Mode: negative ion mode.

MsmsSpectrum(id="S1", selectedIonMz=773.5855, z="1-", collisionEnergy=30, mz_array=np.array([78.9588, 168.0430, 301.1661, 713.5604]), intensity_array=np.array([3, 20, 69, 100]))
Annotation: Fragments are those of a sphingomyelin. Mass fits SM 36:2;O2, C41H81N2O6P, as [M+HCOO]-. Sum composition; the individual chains are not resolved. Observed at 12.1 min.
Peak formulas, by exact mass: 713.5604 C40H78N2O6P- (loss of C2H4O2) | 168.0430 C4H11NO4P-

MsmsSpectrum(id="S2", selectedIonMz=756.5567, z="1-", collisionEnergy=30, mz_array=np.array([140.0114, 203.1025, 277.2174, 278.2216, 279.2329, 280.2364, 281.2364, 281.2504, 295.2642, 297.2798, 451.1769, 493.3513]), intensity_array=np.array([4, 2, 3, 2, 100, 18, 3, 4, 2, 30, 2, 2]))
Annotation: PE 18:2_19:0, C42H80NO8P, [M-H]-; phosphatidylethanolamine by its class-specific fragments. Observed at 12.2 min.
Peak formulas, by exact mass: 297.2798 C19H37O2- | 279.2329 C18H31O2-

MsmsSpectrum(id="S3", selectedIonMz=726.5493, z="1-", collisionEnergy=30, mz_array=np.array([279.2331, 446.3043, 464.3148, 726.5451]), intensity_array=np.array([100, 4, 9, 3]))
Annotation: Ion C41H77NO7P-, likely [M-H]- of C41H78NO7P; structure open. Likely class: Glycerophospholipids. Observed at 12.2 min.
Peak formulas, by exact mass: 726.5451 precursor | 464.3148 C23H47NO6P- | 279.2331 C18H31O2-

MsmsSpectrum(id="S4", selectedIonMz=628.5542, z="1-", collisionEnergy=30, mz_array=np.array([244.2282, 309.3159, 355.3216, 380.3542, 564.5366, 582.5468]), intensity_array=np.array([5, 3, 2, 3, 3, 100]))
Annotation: Composition C37H74NO6-; not identified further. Likely class: Sphingolipids. Observed at 12.2 min.
Peak formulas, by exact mass: 582.5468 C36H72NO4- (loss of CH2O2) | 244.2282 C14H30NO2-

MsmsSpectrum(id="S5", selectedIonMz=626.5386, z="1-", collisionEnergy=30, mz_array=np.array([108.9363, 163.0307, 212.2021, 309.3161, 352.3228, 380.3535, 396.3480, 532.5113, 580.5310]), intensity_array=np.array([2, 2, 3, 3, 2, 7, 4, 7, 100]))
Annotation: Composition C37H72NO6-; not identified further. Observed at 12.2 min.
Peak formulas, by exact mass: 580.5310 C36H70NO4- (loss of CH2O2) | 532.5113 C35H66NO2- (loss of C2H6O4) | 380.3535 C24H46NO2-

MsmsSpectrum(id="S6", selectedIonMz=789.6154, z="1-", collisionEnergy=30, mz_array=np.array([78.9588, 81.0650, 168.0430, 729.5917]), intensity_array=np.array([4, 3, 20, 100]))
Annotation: SM 37:1;O2, C42H85N2O6P, [M+HCOO]-; sphingomyelin by its class-specific fragments. Sum composition; the individual chains are not resolved. Observed at 12.2 min.
Peak formulas, by exact mass: 729.5917 C41H82N2O6P- (loss of C2H4O2) | 168.0430 C4H11NO4P- | 78.9588 O3P-

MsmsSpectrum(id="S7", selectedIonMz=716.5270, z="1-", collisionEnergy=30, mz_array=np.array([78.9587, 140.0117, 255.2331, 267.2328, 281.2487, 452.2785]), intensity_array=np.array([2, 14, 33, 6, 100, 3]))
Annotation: [M-H]- of PE 16:0_18:1, C39H76NO8P (rule-based lipid annotation). Double-bond positions are not determined. Observed at 12.2 min.
Peak formulas, by exact mass: 281.2487 C18H33O2- | 267.2328 C17H31O2- | 255.2331 C16H31O2- | 140.0117 C2H7NO4P-

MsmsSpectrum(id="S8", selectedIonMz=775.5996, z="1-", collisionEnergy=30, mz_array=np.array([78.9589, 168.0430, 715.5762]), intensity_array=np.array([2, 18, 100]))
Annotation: [M+HCOO]- of SM 36:1;O2, C41H83N2O6P. Observed at 12.2 min.
Peak formulas, by exact mass: 715.5762 C40H80N2O6P- (loss of C2H4O2) | 168.0430 C4H11NO4P-

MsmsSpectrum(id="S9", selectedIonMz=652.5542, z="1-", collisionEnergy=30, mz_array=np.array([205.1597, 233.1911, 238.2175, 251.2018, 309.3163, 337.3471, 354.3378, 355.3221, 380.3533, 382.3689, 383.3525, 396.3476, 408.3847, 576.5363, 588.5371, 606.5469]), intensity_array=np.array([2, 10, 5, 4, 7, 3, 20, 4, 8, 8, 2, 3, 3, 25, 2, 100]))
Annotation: Composition C39H74NO6-; not identified further. Observed at 12.2 min.
Peak formulas, by exact mass: 606.5469 C38H72NO4- (loss of CH2O2) | 576.5363 C37H70NO3- (loss of C2H4O3) | 382.3689 C24H48NO2- | 380.3533 C24H46NO2- | 355.3221 C22H43O3- | 354.3378 C22H44NO2- | 309.3163 C21H41O- | 238.2175 C15H28NO- | 233.1911 C16H25O-

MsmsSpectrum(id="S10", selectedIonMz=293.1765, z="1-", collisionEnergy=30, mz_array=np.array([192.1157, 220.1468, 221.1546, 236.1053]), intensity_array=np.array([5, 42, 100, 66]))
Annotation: Ion C17H25O4-, likely [M-H]- of C17H26O4; structure open. Observed at 12.2 min.
Structure candidates for C17H26O4 [M-H]-, most likely first: CC(C)(C)C1=CC(O)(CCC(=O)O)C=C(C(C)(C)C)C1=O (0.36) | CCOC(=O)C1=CC(O)(C(C)(C)C)C(=O)C(C(C)(C)C)=C1 (0.04) | (3,5-ditert-butyl-4-hydroxyphenyl) 3-hydroxypropanoate, CC(C)(C)c1cc(OC(=O)CCO)cc(C(C)(C)C)c1O (0.04) | other (0.56)
Peak formulas, by exact mass: 236.1053 C13H16O4-• | 221.1546 C14H21O2- (loss of C3H4O2) | 220.1468 C14H20O2-•

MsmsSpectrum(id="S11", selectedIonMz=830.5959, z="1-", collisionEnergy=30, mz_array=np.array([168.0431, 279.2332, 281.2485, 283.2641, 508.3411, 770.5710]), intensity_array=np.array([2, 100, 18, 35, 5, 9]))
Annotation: phosphatidylcholine; PC 36:2; C44H84NO8P; [M+HCOO]-. Sum composition; the individual chains are not resolved. Observed at 12.3 min.
Peak formulas, by exact mass: 770.5710 C43H81NO8P- (loss of C2H4O2) | 508.3411 C25H51NO7P- | 283.2641 C18H35O2- | 281.2485 C18H33O2- | 279.2332 C18H31O2-

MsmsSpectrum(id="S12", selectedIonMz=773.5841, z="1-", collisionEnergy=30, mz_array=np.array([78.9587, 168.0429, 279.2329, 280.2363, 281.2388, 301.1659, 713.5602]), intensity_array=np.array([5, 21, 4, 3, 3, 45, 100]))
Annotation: sphingomyelin; SM 36:2;O2; C41H81N2O6P; [M+HCOO]-. Observed at 12.3 min.
Peak formulas, by exact mass: 713.5602 C40H78N2O6P- (loss of C2H4O2) | 279.2329 C18H31O2- | 168.0429 C4H11NO4P- | 78.9587 O3P-

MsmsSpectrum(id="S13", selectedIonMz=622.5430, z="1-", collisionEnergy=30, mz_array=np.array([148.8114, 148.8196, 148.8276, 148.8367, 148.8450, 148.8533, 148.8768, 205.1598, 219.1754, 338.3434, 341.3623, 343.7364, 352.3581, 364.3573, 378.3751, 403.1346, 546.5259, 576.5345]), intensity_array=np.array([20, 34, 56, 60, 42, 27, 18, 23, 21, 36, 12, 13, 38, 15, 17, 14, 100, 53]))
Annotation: Composition C38H72NO5-; not identified further. Observed at 12.3 min.
Peak formulas, by exact mass: 576.5345 C37H70NO3- (loss of CH2O2) | 546.5259 C36H68NO2- (loss of C2H4O3) | 378.3751 C25H48NO- | 364.3573 C24H46NO- | 352.3581 C23H46NO- | 338.3434 C22H44NO- | 219.1754 C15H23O- | 205.1598 C14H21O-

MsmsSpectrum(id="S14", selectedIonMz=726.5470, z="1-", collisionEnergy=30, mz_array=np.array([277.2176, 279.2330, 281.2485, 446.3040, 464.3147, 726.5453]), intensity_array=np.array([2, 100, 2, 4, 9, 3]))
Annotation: Ion C41H77NO7P-, likely [M-H]- of C41H78NO7P; structure open. Likely class: Glycerophospholipids. Observed at 12.3 min.
Peak formulas, by exact mass: 726.5453 precursor | 464.3147 C23H47NO6P- | 279.2330 C18H31O2-

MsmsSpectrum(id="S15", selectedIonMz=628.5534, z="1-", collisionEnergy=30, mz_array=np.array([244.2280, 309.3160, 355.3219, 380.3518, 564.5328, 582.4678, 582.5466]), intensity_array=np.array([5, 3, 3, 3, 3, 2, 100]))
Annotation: Composition C37H74NO6-; not identified further. Likely class: Sphingolipids. Observed at 12.3 min.
Peak formulas, by exact mass: 582.5466 C36H72NO4- (loss of CH2O2) | 244.2280 C14H30NO2-

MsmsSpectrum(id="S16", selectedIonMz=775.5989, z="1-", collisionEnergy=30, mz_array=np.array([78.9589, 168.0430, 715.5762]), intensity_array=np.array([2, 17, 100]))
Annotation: [M+HCOO]- of SM 36:1;O2, C41H83N2O6P. Observed at 12.3 min.
Peak formulas, by exact mass: 715.5762 C40H80N2O6P- (loss of C2H4O2) | 168.0430 C4H11NO4P-

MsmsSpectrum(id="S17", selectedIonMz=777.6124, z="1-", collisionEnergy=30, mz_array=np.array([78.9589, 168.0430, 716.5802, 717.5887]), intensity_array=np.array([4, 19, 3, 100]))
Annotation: sphingomyelin; SM 36:0;O2; C41H85N2O6P; [M+HCOO]-. Observed at 12.3 min.
Peak formulas, by exact mass: 717.5887 C40H82N2O6P- (loss of C2H4O2) | 168.0430 C4H11NO4P-

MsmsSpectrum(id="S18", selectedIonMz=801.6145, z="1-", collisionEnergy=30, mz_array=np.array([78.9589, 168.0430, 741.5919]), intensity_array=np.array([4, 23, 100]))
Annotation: Ion C44H86N2O8P-, likely [M+HCOO]- of C43H85N2O6P; structure open. Likely class: Sphingolipids. Observed at 12.3 min.
Peak formulas, by exact mass: 741.5919 C42H82N2O6P- (loss of C2H4O2) | 168.0430 C4H11NO4P- | 78.9589 O3P-

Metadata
Organism or sample type: Helicoverpa armigera
Instrument: Thermo Fusion Tribrid Orbitrap
Sample: time: late response (48 h); medium: artificial diet; method: negative mode; treatment: artificial diet with rCanPI-7 protease inhibitor; material: whole larvae; chromatography: Reversed phase; ACQUITY UPLC HSS T3 (100 x 2.1mm,1.8um)
Study: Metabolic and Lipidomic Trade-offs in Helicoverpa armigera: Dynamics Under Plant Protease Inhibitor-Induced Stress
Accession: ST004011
